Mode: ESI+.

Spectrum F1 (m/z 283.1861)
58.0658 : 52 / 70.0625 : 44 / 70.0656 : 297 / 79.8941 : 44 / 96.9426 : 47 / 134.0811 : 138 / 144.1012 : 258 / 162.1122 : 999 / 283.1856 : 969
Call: Ion C11H27N2O6+, likely [M+H]+ of C11H26N2O6; structure open. RT 25 s.
Assigned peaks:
  58.0658: C3H8N+
  70.0656: C4H8N+
  134.0811: C5H12NO3+
  144.1012: C7H14NO2+
  162.1122: C7H16NO3+
  283.1856: precursor
Structure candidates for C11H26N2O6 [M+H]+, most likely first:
  Bis-tris propane, OCC(CO)(CO)NCCCNC(CO)(CO)CO 30%
  OCC(O)C(O)CNCCCNCC(O)C(O)CO (in silico) 4%
  CCC(N(CO)C(CO)CO)N(CO)C(CO)CO 4%
  other 62%

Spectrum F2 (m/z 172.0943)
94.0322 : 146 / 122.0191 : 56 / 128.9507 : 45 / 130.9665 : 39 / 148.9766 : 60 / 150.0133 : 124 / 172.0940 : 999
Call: No annotation. RT 300 s.

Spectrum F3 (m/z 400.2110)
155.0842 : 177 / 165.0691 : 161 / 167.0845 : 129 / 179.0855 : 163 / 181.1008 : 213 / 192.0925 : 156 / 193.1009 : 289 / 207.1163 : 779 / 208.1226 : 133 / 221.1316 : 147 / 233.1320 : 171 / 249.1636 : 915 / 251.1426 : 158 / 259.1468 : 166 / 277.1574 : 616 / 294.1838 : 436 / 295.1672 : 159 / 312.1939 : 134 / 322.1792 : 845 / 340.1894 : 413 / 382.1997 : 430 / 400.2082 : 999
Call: Ion formula C23H30NO5+; adduct and structure open. Likely class: Prenol lipids. RT 125 s.
Assigned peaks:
  165.0691: C13H9+
  167.0845: C13H11+
  179.0855: C14H11+
  181.1008: C14H13+
  192.0925: C15H12+•
  193.1009: C15H13+
  207.1163: C16H15+
  221.1316: C17H17+
  233.1320: C18H17+
  249.1636: C19H21+
  251.1426: C18H19O+
  259.1468: C20H19+
  277.1574: C20H21O+
  294.1838: C20H24NO+
  295.1672: C20H23O2+
  312.1939: C20H26NO2+ loss of C3H4O3
  322.1792: C21H24NO2+ loss of C2H6O3
  340.1894: C21H26NO3+ loss of C2H4O2
  382.1997: C23H28NO4+ loss of H2O
  400.2082: precursor

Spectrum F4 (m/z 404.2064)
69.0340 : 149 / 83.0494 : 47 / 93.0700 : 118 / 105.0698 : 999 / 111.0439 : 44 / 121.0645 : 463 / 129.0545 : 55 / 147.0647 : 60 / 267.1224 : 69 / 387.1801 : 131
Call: Ion C22H30NO6+, likely [M+NH4]+ of C22H26O6; structure open. RT 204 s.
Assigned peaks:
  69.0340: C4H5O+
  83.0494: C5H7O+
  93.0700: C7H9+
  105.0698: C8H9+
  111.0439: C6H7O2+
  121.0645: C8H9O+
  129.0545: C6H9O3+
  147.0647: C6H11O4+
  267.1224: C14H19O5+
  387.1801: C22H27O6+ loss of NH3
Structure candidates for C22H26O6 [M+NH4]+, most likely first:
  Cc1ccc(C2OC3COC(c4ccc(C)cc4)OC3C(C(O)CO)O2)cc1 47%
  Cc1ccc(C2OCC(C(O)C(O)C3COC(c4ccc(C)cc4)O3)O2)cc1 9%
  Cc1ccccc1C1OC2COC(c3ccccc3C)OC2C(C(O)CO)O1 4%
  Cc1ccc(C2OCC(C3OC(c4ccc(C)cc4)OC3C(O)CO)O2)cc1 3%
  other 37%

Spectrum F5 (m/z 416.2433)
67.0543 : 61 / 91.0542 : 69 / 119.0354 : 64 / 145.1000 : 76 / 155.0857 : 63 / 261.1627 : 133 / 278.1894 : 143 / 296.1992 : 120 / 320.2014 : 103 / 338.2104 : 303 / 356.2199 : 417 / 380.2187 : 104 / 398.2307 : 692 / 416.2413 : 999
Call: Ion C24H34NO5+, likely [M+H]+ of C24H33NO5; structure open. Likely class: Prenol lipids. RT 141 s.
Assigned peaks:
  67.0543: C5H7+
  91.0542: C7H7+
  155.0857: C12H11+
  278.1894: C20H24N+
  296.1992: C20H26NO+
  320.2014: C22H26NO+ loss of C2H8O4
  338.2104: C22H28NO2+ loss of C2H6O3
  356.2199: C22H30NO3+ loss of C2H4O2
  398.2307: C24H32NO4+ loss of H2O
  416.2413: precursor

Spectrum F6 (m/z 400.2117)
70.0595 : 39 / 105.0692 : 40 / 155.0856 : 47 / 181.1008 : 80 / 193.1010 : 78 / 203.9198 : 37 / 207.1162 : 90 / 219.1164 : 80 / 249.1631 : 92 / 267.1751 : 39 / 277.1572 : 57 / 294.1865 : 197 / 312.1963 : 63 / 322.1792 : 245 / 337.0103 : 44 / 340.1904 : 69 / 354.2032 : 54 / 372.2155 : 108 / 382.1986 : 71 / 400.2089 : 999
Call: Ion formula C23H30NO5+; adduct and structure open. RT 133 s.
Assigned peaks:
  105.0692: C8H9+
  155.0856: C12H11+
  181.1008: C14H13+
  193.1010: C15H13+
  207.1162: C16H15+
  219.1164: C17H15+
  249.1631: C19H21+
  267.1751: C19H23O+
  277.1572: C20H21O+
  294.1865: C20H24NO+
  312.1963: C20H26NO2+ loss of C3H4O3
  322.1792: C21H24NO2+ loss of C2H6O3
  340.1904: C21H26NO3+ loss of C2H4O2
  372.2155: C22H30NO4+ loss of CO
  382.1986: C23H28NO4+ loss of H2O
  400.2089: precursor

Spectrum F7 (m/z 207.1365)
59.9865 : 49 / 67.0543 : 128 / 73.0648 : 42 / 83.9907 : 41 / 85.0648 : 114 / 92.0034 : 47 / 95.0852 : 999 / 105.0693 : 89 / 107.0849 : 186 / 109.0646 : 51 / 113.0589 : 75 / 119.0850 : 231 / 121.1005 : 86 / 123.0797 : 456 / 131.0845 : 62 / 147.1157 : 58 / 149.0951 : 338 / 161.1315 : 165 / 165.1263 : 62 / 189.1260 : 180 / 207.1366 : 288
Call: Ion formula C13H19O2+; adduct and structure open. RT 87 s.
Assigned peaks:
  67.0543: C5H7+
  73.0648: C4H9O+
  85.0648: C5H9O+
  95.0852: C7H11+
  105.0693: C8H9+
  107.0849: C8H11+
  109.0646: C7H9O+ loss of C6H10O
  113.0589: C6H9O2+ loss of C7H10
  119.0850: C9H11+ loss of C4H8O2
  121.1005: C9H13+ loss of C4H6O2
  123.0797: C8H11O+ loss of C5H8O
  131.0845: C10H11+ loss of C3H8O2
  147.1157: C11H15+ loss of C2H4O2
  149.0951: C10H13O+ loss of C3H6O
  161.1315: C12H17+ loss of CH2O2
  165.1263: C11H17O+ loss of C2H2O
  207.1366: precursor
Structure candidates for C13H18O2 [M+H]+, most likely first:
  4-Oxo-b-ionone, CC(=O)C=CC1=C(C)C(=O)CCC1(C)C 8%
  3,5,5-trimethyl-4-[(E)-3-oxobut-1-enyl]cyclohex-2-en-1-one, CC(=O)C=CC1C(C)=CC(=O)CC1(C)C 5%
  other 87%

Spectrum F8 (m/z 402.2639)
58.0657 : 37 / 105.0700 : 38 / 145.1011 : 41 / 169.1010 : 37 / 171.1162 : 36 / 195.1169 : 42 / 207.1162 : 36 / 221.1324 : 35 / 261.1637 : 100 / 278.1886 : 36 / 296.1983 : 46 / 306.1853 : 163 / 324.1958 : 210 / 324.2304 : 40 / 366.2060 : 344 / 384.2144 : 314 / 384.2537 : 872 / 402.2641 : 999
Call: Ion C24H36NO4+, likely [M+H]+ of C24H35NO4; structure open. RT 145 s.
Assigned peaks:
  58.0657: C3H8N+
  105.0700: C8H9+
  145.1011: C11H13+
  169.1010: C13H13+
  171.1162: C13H15+
  195.1169: C15H15+
  207.1162: C16H15+
  221.1324: C17H17+
  306.1853: C21H24NO+ loss of C3H12O3
  324.1958: C21H26NO2+ loss of C3H10O2
  324.2304: C22H30NO+ loss of C2H6O3
  384.2537: C24H34NO3+ loss of H2O
  402.2641: precursor

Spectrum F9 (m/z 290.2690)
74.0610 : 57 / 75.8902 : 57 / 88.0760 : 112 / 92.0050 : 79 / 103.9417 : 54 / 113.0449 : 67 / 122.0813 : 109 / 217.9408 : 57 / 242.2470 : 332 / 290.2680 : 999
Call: Ion C16H36NO3+, likely [M+H]+ of C16H35NO3; structure open. RT 207 s.
Assigned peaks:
  74.0610: C3H8NO+
  88.0760: C4H10NO+
  122.0813: C4H12NO3+
  242.2470: C15H32NO+ loss of CH4O2
  290.2680: precursor

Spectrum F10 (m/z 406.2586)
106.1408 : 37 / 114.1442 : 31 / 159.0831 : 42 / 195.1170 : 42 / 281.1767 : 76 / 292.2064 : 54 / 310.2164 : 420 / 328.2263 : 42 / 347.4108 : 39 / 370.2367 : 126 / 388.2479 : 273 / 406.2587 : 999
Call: Ion C23H36NO5+, likely [M+H]+ of C23H35NO5; structure open. RT 97 s.
Assigned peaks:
  195.1170: C15H15+
  292.2064: C21H26N+
  310.2164: C21H28NO+ loss of C2H8O4
  328.2263: C21H30NO2+ loss of C2H6O3
  370.2367: C23H32NO3+ loss of 2 H2O
  388.2479: C23H34NO4+ loss of H2O
  406.2587: precursor

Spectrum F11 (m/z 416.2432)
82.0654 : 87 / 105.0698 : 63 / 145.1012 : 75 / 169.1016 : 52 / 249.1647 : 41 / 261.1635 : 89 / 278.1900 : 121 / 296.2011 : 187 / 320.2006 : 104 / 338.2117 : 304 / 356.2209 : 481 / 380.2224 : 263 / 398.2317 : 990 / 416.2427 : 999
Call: Ion C24H34NO5+, likely [M+H]+ of C24H33NO5; structure open. Likely class: Prenol lipids. RT 146 s.
Assigned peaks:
  82.0654: C5H8N+
  105.0698: C8H9+
  145.1012: C11H13+
  169.1016: C13H13+
  249.1647: C19H21+
  278.1900: C20H24N+
  296.2011: C20H26NO+
  320.2006: C22H26NO+ loss of C2H8O4
  338.2117: C22H28NO2+ loss of C2H6O3
  356.2209: C22H30NO3+ loss of C2H4O2
  380.2224: C24H30NO3+ loss of 2 H2O
  398.2317: C24H32NO4+ loss of H2O
  416.2427: precursor

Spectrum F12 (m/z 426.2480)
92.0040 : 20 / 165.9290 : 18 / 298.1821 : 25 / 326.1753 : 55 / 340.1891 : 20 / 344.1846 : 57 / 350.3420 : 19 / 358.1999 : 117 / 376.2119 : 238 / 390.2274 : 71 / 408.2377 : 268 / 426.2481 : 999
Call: Ion C22H36NO7+, likely [M+H]+ of C22H35NO7; structure open. RT 58 s.
Assigned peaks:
  326.1753: C20H24NO3+
  340.1891: C21H26NO3+ loss of CH10O4
  344.1846: C20H26NO4+ loss of C2H10O3
  358.1999: C21H28NO4+ loss of CH8O3
  376.2119: C21H30NO5+ loss of CH6O2
  390.2274: C22H32NO5+ loss of 2 H2O
  408.2377: C22H34NO6+ loss of H2O
  426.2481: precursor

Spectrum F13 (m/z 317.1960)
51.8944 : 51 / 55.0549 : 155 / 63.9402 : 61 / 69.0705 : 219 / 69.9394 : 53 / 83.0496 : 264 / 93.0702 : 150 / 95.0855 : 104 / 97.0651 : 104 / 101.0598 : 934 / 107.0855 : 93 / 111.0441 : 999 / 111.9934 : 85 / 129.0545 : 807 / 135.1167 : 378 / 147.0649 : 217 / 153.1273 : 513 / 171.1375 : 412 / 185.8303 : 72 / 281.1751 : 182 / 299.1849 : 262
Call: Ion formula C16H29O6+; adduct and structure open. RT 188 s.
Assigned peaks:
  55.0549: C4H7+
  69.0705: C5H9+
  83.0496: C5H7O+
  93.0702: C7H9+
  95.0855: C7H11+
  97.0651: C6H9O+
  101.0598: C5H9O2+
  107.0855: C8H11+
  111.0441: C6H7O2+
  129.0545: C6H9O3+
  135.1167: C10H15+
  147.0649: C6H11O4+
  153.1273: C10H17O+
  171.1375: C10H19O2+
  281.1751: C16H25O4+ loss of 2 H2O
  299.1849: C16H27O5+ loss of H2O

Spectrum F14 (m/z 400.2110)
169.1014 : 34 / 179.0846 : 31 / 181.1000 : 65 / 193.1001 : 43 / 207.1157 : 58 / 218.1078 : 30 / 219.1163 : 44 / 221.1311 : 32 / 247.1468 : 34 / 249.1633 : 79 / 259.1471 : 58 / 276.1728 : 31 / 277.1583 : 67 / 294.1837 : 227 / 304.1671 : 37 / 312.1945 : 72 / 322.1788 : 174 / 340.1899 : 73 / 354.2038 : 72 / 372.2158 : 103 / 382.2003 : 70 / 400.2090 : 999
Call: Ion formula C23H30NO5+; adduct and structure open. Likely class: Prenol lipids. RT 130 s.
Assigned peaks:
  169.1014: C13H13+
  179.0846: C14H11+
  181.1000: C14H13+
  193.1001: C15H13+
  207.1157: C16H15+
  218.1078: C17H14+•
  219.1163: C17H15+
  221.1311: C17H17+
  247.1468: C19H19+
  249.1633: C19H21+
  259.1471: C20H19+
  276.1728: C20H22N+
  277.1583: C20H21O+
  294.1837: C20H24NO+
  304.1671: C18H24O4+•
  312.1945: C20H26NO2+ loss of C3H4O3
  322.1788: C21H24NO2+ loss of C2H6O3
  340.1899: C21H26NO3+ loss of C2H4O2
  372.2158: C22H30NO4+ loss of CO
  382.2003: C23H28NO4+ loss of H2O
  400.2090: precursor

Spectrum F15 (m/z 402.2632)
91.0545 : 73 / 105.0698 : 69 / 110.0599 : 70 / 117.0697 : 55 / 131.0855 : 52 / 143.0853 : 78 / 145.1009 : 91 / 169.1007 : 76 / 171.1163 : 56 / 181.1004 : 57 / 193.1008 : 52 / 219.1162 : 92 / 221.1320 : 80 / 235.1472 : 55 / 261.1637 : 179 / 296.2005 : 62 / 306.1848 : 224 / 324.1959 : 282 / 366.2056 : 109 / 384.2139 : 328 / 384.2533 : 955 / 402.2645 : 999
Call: Ion C24H36NO4+, likely [M+H]+ of C24H35NO4; structure open. RT 142 s.
Assigned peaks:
  91.0545: C7H7+
  105.0698: C8H9+
  110.0599: C6H8NO+
  117.0697: C9H9+
  131.0855: C10H11+
  143.0853: C11H11+
  145.1009: C11H13+
  169.1007: C13H13+
  171.1163: C13H15+
  181.1004: C14H13+
  193.1008: C15H13+
  219.1162: C17H15+
  221.1320: C17H17+
  296.2005: C20H26NO+
  306.1848: C21H24NO+ loss of C3H12O3
  324.1959: C21H26NO2+ loss of C3H10O2
  384.2533: C24H34NO3+ loss of H2O
  402.2645: precursor

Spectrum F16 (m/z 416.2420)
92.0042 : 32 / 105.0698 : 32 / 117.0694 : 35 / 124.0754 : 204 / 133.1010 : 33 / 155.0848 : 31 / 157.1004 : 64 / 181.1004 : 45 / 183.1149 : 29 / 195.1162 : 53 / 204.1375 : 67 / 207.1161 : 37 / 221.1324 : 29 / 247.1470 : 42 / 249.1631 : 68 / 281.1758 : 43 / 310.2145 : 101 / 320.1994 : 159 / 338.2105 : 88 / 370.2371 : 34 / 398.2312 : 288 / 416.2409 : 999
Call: Ion C24H34NO5+, likely [M+H]+ of C24H33NO5; structure open. RT 132 s.
Assigned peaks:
  105.0698: C8H9+
  117.0694: C9H9+
  124.0754: C7H10NO+
  133.1010: C10H13+
  155.0848: C12H11+
  157.1004: C12H13+
  181.1004: C14H13+
  195.1162: C15H15+
  204.1375: C13H18NO+
  207.1161: C16H15+
  221.1324: C17H17+
  249.1631: C19H21+
  281.1758: C16H25O4+
  320.1994: C22H26NO+ loss of C2H8O4
  338.2105: C22H28NO2+ loss of C2H6O3
  370.2371: C23H32NO3+ loss of CH2O2
  398.2312: C24H32NO4+ loss of H2O
  416.2409: precursor

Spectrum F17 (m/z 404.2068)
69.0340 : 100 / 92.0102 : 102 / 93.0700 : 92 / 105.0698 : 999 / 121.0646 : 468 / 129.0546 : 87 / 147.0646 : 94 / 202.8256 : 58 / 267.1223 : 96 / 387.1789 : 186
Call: Ion C22H30NO6+, likely [M+NH4]+ of C22H26O6; structure open. RT 207 s.
Assigned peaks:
  69.0340: C4H5O+
  93.0700: C7H9+
  105.0698: C8H9+
  121.0646: C8H9O+
  129.0546: C6H9O3+
  147.0646: C6H11O4+
  267.1223: C14H19O5+
  387.1789: C22H27O6+ loss of NH3
Structure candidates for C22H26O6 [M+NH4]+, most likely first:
  Cc1ccc(C2OC3COC(c4ccc(C)cc4)OC3C(C(O)CO)O2)cc1 47%
  Cc1ccc(C2OCC(C(O)C(O)C3COC(c4ccc(C)cc4)O3)O2)cc1 9%
  Cc1ccccc1C1OC2COC(c3ccccc3C)OC2C(C(O)CO)O1 4%
  Cc1ccc(C2OCC(C3OC(c4ccc(C)cc4)OC3C(O)CO)O2)cc1 3%
  other 37%

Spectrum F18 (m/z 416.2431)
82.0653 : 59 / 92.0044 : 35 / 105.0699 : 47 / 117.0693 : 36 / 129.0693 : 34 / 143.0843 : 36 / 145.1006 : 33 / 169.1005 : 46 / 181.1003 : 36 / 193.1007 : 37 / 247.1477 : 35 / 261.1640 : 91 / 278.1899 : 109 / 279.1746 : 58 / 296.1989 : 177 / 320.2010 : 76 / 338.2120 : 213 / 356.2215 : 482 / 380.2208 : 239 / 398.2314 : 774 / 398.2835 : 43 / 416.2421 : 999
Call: Ion C24H34NO5+, likely [M+H]+ of C24H33NO5; structure open. Likely class: Prenol lipids. RT 144 s.
Assigned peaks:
  82.0653: C5H8N+
  105.0699: C8H9+
  117.0693: C9H9+
  129.0693: C10H9+
  145.1006: C11H13+
  169.1005: C13H13+
  181.1003: C14H13+
  193.1007: C15H13+
  278.1899: C20H24N+
  279.1746: C20H23O+
  320.2010: C22H26NO+ loss of C2H8O4
  338.2120: C22H28NO2+ loss of C2H6O3
  356.2215: C22H30NO3+ loss of C2H4O2
  380.2208: C24H30NO3+ loss of 2 H2O
  398.2314: C24H32NO4+ loss of H2O
  416.2421: precursor

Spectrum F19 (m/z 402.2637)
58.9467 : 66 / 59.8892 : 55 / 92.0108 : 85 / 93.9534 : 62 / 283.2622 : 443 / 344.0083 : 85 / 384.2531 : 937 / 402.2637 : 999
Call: Best ion formula, uncertain: C24H36NO4+. RT 288 s.
Assigned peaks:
  384.2531: C24H34NO3+ loss of H2O
  402.2637: precursor

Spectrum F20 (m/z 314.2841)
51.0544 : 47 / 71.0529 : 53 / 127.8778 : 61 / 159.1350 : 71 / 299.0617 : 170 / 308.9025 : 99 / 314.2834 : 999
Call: Unassigned. RT 267 s.

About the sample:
Acquired on: LTQ Orbitrap
Preparation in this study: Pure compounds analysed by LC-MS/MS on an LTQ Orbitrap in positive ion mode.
Study design: A set of pure natural compounds isolated from various plant species by a company, run as standards for MS/MS spectral library building. No experimental comparison is designed.
Run details: run type: standard; method: LTQ Orbitrap, positive mode; material: pure plant-isolated natural compound
Title: MSMS-Chooser-[PF078-Stds-01]
